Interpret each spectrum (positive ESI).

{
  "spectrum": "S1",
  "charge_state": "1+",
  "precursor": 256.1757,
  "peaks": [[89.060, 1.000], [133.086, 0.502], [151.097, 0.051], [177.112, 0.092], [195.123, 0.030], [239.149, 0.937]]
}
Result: Best structure, with high confidence: pentaethylene glycol, OCCOCCOCCOCCOCCO (C10H22O6, [M+NH4]+). Likely class: Organooxygen compounds. Confidence 0.91. Elutes at 196 s.
Ranked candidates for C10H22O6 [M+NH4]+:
- pentaethylene glycol, OCCOCCOCCOCCOCCO (91%)
- something else (9%)

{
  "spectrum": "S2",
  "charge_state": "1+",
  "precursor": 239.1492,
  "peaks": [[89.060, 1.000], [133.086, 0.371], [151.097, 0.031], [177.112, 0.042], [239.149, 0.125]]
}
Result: Composition C10H23O6+; not identified further. Likely class: Organooxygen compounds. Possibly formed in the source. Confidence 1.00. Possibly an in-source product of S1. Elutes at 196 s.

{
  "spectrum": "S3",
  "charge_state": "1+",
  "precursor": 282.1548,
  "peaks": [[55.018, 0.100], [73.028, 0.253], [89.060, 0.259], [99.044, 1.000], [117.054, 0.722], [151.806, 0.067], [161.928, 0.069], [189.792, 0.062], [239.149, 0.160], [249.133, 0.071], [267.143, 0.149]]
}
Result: Composition C11H24NO7+; not identified further. Confidence 0.99. Elutes at 199 s.

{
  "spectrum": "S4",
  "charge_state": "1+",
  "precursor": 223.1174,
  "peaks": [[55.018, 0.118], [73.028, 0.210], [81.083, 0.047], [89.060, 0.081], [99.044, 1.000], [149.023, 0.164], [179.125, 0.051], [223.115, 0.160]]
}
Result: Ion C9H19O6+, likely [M+H]+ of C9H18O6; structure open. Confidence 0.99. Elutes at 199 s.
Ranked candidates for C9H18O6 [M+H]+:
- O=C(CCOCCOCCO)OCCO (in silico) (7%)
- O=C(CCO)OCCOCCOCCO (in silico) (7%)
- 2-[1,1-bis(2-hydroxyethoxy)prop-1-en-2-yloxy]ethanol, CC(OCCO)=C(OCCO)OCCO (5%)
- something else (81%)

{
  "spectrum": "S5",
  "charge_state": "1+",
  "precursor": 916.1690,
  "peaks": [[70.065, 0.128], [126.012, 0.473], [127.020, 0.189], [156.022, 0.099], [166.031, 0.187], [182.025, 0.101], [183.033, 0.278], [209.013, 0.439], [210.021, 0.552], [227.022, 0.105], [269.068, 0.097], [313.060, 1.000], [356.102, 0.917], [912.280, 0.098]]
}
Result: Unassigned. Elutes at 203 s.

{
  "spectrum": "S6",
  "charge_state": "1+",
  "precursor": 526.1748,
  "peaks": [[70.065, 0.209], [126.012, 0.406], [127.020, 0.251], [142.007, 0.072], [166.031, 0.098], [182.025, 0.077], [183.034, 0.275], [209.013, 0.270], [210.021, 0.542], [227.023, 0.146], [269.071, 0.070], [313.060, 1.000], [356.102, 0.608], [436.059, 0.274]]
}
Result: No confident match or formula. Elutes at 206 s.

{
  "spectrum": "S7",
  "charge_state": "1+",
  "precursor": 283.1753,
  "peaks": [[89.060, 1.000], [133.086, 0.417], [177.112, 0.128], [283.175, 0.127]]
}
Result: Fragment formulas: 177.112 C8H17O4+, 133.086 C6H13O3+, 89.060 C4H9O2+. C12H26O7, seen as [M+H]+. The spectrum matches Hexaethylene glycol, O(CCO)CCOCCOCCOCCOCCO (MSI level 2). Class: Organic oxygen compounds > Organooxygen compounds. Elutes at 208 s.

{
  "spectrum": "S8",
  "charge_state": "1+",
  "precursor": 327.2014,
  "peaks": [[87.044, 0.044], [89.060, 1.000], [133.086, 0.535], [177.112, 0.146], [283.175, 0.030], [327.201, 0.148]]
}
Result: Composition C14H31O8+; not identified further. Likely class: Organooxygen compounds. Confidence 1.00. Elutes at 219 s.

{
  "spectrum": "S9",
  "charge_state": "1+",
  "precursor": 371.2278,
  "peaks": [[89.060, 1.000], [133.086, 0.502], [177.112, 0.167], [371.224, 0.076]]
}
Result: Main product ions: 177.112 C8H17O4+, 133.086 C6H13O3+, 89.060 C4H9O2+. Composition C16H35O9+; not identified further. Likely class: Organooxygen compounds. Confidence 0.99. Elutes at 228 s.

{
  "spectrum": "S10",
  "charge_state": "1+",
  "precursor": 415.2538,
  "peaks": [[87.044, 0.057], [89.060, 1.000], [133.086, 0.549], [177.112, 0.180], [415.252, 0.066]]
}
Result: [M+H]+ of C18H38O10. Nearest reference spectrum Nonaethylene glycol, O(CCOCCOCCOCCO)CCOCCOCCOCCOCCO; the fit is partial, so an isomer is as likely. Belongs to Organic oxygen compounds / Organooxygen compounds. Elutes at 237 s.

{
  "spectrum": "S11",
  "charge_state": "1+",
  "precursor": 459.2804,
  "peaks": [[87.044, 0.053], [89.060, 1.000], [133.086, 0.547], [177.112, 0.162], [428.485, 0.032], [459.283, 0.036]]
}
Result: Best structure, with high confidence: decaethylene glycol, OCCOCCOCCOCCOCCOCCOCCOCCOCCOCCO (C20H42O11, [M+H]+). Likely class: Organooxygen compounds. Confidence 0.91. Elutes at 244 s.
Ranked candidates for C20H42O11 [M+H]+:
- decaethylene glycol, OCCOCCOCCOCCOCCOCCOCCOCCOCCOCCO (91%)
- something else (9%)

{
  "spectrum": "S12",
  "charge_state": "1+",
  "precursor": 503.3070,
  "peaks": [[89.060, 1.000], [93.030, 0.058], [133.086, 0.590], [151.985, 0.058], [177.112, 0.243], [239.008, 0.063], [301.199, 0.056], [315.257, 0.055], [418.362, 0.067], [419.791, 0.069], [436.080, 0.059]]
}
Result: Best structure, with high confidence: undecaethylene glycol, OCCOCCOCCOCCOCCOCCOCCOCCOCCOCCOCCO (C22H46O12, [M+H]+). Likely class: Organooxygen compounds. Confidence 0.92. Elutes at 250 s.
Ranked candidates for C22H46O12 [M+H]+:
- undecaethylene glycol, OCCOCCOCCOCCOCCOCCOCCOCCOCCOCCOCCO (92%)
- something else (8%)

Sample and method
Organism or sample type: Homo sapiens
Acquired on: Q Exactive
Clinical group: cystic fibrosis
Title: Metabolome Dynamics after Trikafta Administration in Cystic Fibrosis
Tags: Cystic fibrosis, TRIKAFTA
Repository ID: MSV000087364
